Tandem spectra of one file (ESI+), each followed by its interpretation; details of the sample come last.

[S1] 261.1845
109.1010|5 = C8H13+
141.8679|5
215.1794|100 = C16H23+
216.1824|9
219.8767|5
239.0014|6
261.1850|33 = C17H25O2+ (precursor)
What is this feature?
The ion is C17H25O2+. Estimated probability 0.91. Elutes at 461 s.

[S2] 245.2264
55.0547|5 = C4H7+
79.0542|6 = C6H7+
81.0701|23 = C6H9+
93.0701|11 = C7H9+
95.0856|12 = C7H11+
105.0700|11 = C8H9+
107.0852|7 = C8H11+
109.1012|8 = C8H13+
119.0857|26 = C9H11+
121.1013|13 = C9H13+
133.1013|35 = C10H13+
134.1053|8
147.1170|13 = C11H15+
161.1327|31 = C12H17+
163.1478|11 = C12H19+
175.1485|11 = C13H19+
189.1642|12 = C14H21+
245.2261|100 = C18H29+ (precursor)
Annotation?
The ion is C18H29+. Estimated probability 1.00. Elutes at 472 s.

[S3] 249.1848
68.0003|4
93.0698|3
95.0857|8 = C7H11+
107.0856|8 = C8H11+
109.1015|5 = C8H13+
119.0857|5 = C9H11+
121.1015|7 = C9H13+
127.9745|5
133.1012|17 = C10H13+
147.1169|5 = C11H15+
161.1329|6 = C12H17+
203.1795|100 = C15H23+
204.1824|15
249.1850|28 = C16H25O2+ (precursor)
What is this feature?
Ion C16H25O2+, likely [M+H]+ of C16H24O2; structure open. Estimated probability 0.94. Elutes at 449 s.
Structure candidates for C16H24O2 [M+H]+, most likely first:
CC1(C)CCCC2(C)C3CCOC(=O)C3=CCC12, p=6%
CC1=CCC2C(C)(C)CCCC23C(=O)OCCC13, p=4%
CC(C)C1CCC2(C)C(C)CC=C3C(=O)OC1C32, p=3%
other, p=87%

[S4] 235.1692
78.0875|5
85.9690|5
95.0856|7 = C7H11+
119.0857|25 = C9H11+
121.1011|7 = C9H13+
133.1010|12 = C10H13+
159.9053|6
189.1639|100 = C14H21+
235.1693|34 = C15H23O2+ (precursor)
What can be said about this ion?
The ion is C15H23O2+. Estimated probability 1.00. Elutes at 459 s.

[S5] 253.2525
51.0653|3
55.0548|8 = C4H7+
57.0704|88 = C4H9+
67.0548|31 = C5H7+
69.0701|8 = C5H9+
71.0858|100 = C5H11+
73.0652|5 = C4H9O+
81.0701|64 = C6H9+
91.9101|4
95.0855|30 = C7H11+
97.1014|8 = C7H13+
109.1011|28 = C8H13+
123.1169|33 = C9H15+
141.1273|63 = C9H17O+
169.1575|4
253.2524|21 = C17H33O+ (precursor)
Best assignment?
The ion is C17H33O+. Estimated probability 1.00. Elutes at 430 s.

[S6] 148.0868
63.9420|1
80.9480|1
105.0331|2 = C5H3N3+•
107.0601|6 = C6H7N2+
108.0557|2 = C5H6N3+
108.0679|1 = C6H8N2+•
108.0806|1 = C7H10N+
112.0466|1
121.0279|1
121.0760|2 = C7H9N2+
122.0720|2 = C6H8N3+
123.9641|4
124.9680|5
148.0867|100 = C8H10N3+ (precursor)
Best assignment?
The ion is C8H10N3+. Estimated probability 1.00. Elutes at 537 s.

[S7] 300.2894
57.0703|4 = C4H9+
62.0604|100 = C2H8NO+
71.0632|3
71.0857|6 = C5H11+
283.2625|14 = C18H35O2+
300.2903|13 = C18H38NO2+ (precursor)
What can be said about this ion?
Level 3: NAE 16:0 | C18H37NO2 | [M+H]+. Elutes at 434 s.

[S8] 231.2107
68.9086|5
81.0699|11 = C6H9+
86.0614|5
94.9252|6
95.0855|10 = C7H11+
107.0854|13 = C8H11+
109.1012|14 = C8H13+
121.1014|12 = C9H13+
123.1173|8 = C9H15+
133.1013|8 = C10H13+
135.1171|11 = C10H15+
147.1171|7 = C11H15+
149.1324|10 = C11H17+
161.1329|23 = C12H17+
175.1482|24 = C13H19+
231.2106|100 = C17H27+ (precursor)
Identity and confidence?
The ion is C17H27+. Estimated probability 1.00. Elutes at 461 s.

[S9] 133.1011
89.0021|10
91.0542|25 = C7H7+
92.0576|2
92.8995|2
93.0698|3 = C7H9+
97.0516|2
98.0073|4
101.9673|2
105.0699|49 = C8H9+
117.0697|3 = C9H9+
118.0771|2
131.0855|5
133.1012|100 = C10H13+ (precursor)
Which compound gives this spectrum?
The ion is C10H13+. Estimated probability 1.00. Elutes at 460 s.

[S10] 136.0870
50.0075|3
70.9421|8
93.0698|4
94.0653|6 = C6H8N+
95.0605|16 = C5H7N2+
96.0684|6
109.0760|48 = C6H9N2+
111.9678|5
119.0604|6 = C7H7N2+
136.0867|100 = C7H10N3+ (precursor)
What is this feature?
The ion is C7H10N3+. Estimated probability 1.00. Elutes at 493 s.

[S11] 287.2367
57.0702|8 = C4H9+
57.9453|5
71.0858|10 = C5H11+
93.8574|6
105.0700|15 = C8H9+
117.0698|7 = C9H9+
131.0856|26 = C10H11+
162.0478|7
171.1174|9 = C13H15+
203.1805|8
269.2265|51 = C20H29+
270.2346|8 = C20H30+•
287.2365|100 = C20H31O+ (precursor)
Which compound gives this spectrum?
The ion is C20H31O+. Estimated probability 1.00. Elutes at 470 s.

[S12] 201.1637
57.0702|5 = C4H9+
117.9597|5
119.9572|16
129.9862|4
145.1014|33 = C11H13+
159.1174|36 = C12H15+
201.1639|100 = C15H21+ (precursor)
Identity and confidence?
The ion is C15H21+. Estimated probability 1.00. Elutes at 483 s.

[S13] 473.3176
55.9290|2
57.0704|13 = C4H9+
89.8625|3
91.9139|3
249.0674|30 = C13H14O3P+
305.1294|50 = C17H22O3P+
306.1324|5
350.0944|3
361.1923|100 = C21H30O3P+
362.1966|7
417.2542|27 = C25H38O3P+
473.3172|5 = C29H46O3P+ (precursor)
Best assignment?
Ion C29H46O3P+, likely [M+H]+ of C29H45O3P; structure open. Estimated probability 0.93. Elutes at 542 s.
Structure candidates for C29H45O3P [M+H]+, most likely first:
CC(C)(C)c1ccc(OP(C)(=O)Oc2ccc(C(C)(C)C)cc2C(C)(C)C)c(C(C)(C)C)c1, p=25%
bis(2,4-ditert-butylphenyl) methyl phosphite, COP(Oc1ccc(C(C)(C)C)cc1C(C)(C)C)Oc1ccc(C(C)(C)C)cc1C(C)(C)C, p=14%
Cc1cc(C(C)(C)C)c(OP(O)Oc2ccc(C(C)(C)C)cc2C(C)(C)C)c(C(C)(C)C)c1, p=11%
other, p=50%

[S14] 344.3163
60.0449|46 = C2H6NO+
67.0545|15 = C5H7+
67.0670|5
69.8996|8
69.9260|6
81.0702|29 = C6H9+
95.0855|24 = C7H11+
144.8427|7
266.2837|29 = C18H36N+
284.2945|14 = C18H38NO+
308.2975|8
326.3059|100 = C20H40NO2+
Identity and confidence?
[M+H]+ of Cer 20:0;O2, C20H41NO3. Estimated probability 0.90. Elutes at 422 s.

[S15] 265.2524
57.0704|12 = C4H9+
67.0547|9 = C5H7+
69.0705|34 = C5H9+
81.0705|24 = C6H9+
83.0859|39 = C6H11+
93.0703|6 = C7H9+
95.0858|32 = C7H11+
96.1223|6
97.1013|12 = C7H13+
109.1018|11 = C8H13+
111.1168|8 = C8H15+
121.1018|11 = C9H13+
122.9051|6
127.9630|6
131.0025|6
135.1170|26 = C10H15+
149.1329|13 = C11H17+
163.1488|8 = C12H19+
177.1644|8 = C13H21+
247.2427|26 = C18H31+
258.3135|7
265.2520|100 = C18H33O+ (precursor)
Identity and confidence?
The ion is C18H33O+. Estimated probability 1.00. Elutes at 499 s.

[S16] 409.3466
81.0700|27 = C6H9+
95.0854|42 = C7H11+
107.0855|31 = C8H11+
109.1012|25 = C8H13+
119.0858|15 = C9H11+
121.1013|32 = C9H13+
123.1172|15 = C9H15+
133.1010|25 = C10H13+
135.1163|17 = C10H15+
147.1170|25 = C11H15+
149.1326|24 = C11H17+
159.1170|29 = C12H15+
161.1326|26 = C12H17+
163.1483|22 = C12H19+
175.1482|25 = C13H19+
177.1639|29 = C13H21+
187.1483|29 = C14H19+
189.1640|24 = C14H21+
201.1635|68 = C15H21+
203.1794|31 = C15H23+
215.1794|35 = C16H23+
409.3464|100 = C29H45O+ (precursor)
Identity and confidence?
The ion is C29H45O+. Estimated probability 1.00. Elutes at 482 s.

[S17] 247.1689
52.9528|2
73.0120|2
124.0865|3
131.0857|4 = C10H11+
133.1012|10 = C10H13+
145.1007|4 = C11H13+
167.1431|2
173.9955|2
201.1638|100 = C15H21+
202.1674|11
203.1797|2
219.1735|3
247.1688|22 = C16H23O2+ (precursor)
Best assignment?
The ion is C16H23O2+. Estimated probability 1.00. Elutes at 459 s.

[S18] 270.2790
57.0704|20 = C4H9+
71.0859|25 = C5H11+
91.9124|5
158.1540|34 = C9H20NO+
169.1343|3
270.2791|100 = C17H36NO+ (precursor)
Best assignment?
Ion C17H36NO+, likely [M+H]+ of C17H35NO; structure open. Estimated probability 0.97. Elutes at 470 s.
Structure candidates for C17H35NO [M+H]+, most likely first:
N,N-bis(2-ethylhexyl)formamide, CCCCC(CC)CN(C=O)CC(CC)CCCC, p=28%
N,N-dioctylformamide, CCCCCCCCN(C=O)CCCCCCCC, p=6%
N-octylnonanamide, CCCCCCCCNC(=O)CCCCCCCC, p=4%
other, p=62%

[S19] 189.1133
57.9899|3
79.8722|2
107.0601|4 = C6H7N2+
146.9807|3
147.0911|4 = C9H11N2+
148.0866|24 = C8H10N3+
149.0232|18
149.0822|4 = C7H9N4+
172.0868|16 = C10H10N3+
173.0821|5 = C9H9N4+
189.1141|100 = C10H13N4+ (precursor)
Identity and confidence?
The ion is C10H13N4+. Estimated probability 0.92. Elutes at 537 s.

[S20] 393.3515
81.0701|25 = C6H9+
95.0856|45 = C7H11+
107.0857|17 = C8H11+
109.1012|26 = C8H13+
119.0857|19 = C9H11+
121.1012|25 = C9H13+
133.1009|14 = C10H13+
135.1172|18 = C10H15+
145.1015|27 = C11H13+
147.1167|13 = C11H15+
149.1323|27 = C11H17+
159.1170|48 = C12H15+
163.1482|31 = C12H19+
175.1480|15 = C13H19+
177.1639|20 = C13H21+
187.1484|37 = C14H19+
189.1642|18 = C14H21+
191.1796|13 = C14H23+
201.1640|18 = C15H21+
203.1796|16 = C15H23+
215.1795|14 = C16H23+
393.3514|100 = C29H45+ (precursor)
What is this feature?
The ion is C29H45+. Estimated probability 1.00. Elutes at 460 s.

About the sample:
Species: Rattus
MS platform: Q Exactive
Preparation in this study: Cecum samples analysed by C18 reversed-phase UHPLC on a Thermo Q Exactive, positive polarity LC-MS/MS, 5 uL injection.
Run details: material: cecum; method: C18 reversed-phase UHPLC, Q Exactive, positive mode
Data set: SEED - Rat Cecum
Tags: SEED, CMI, rat, cecum
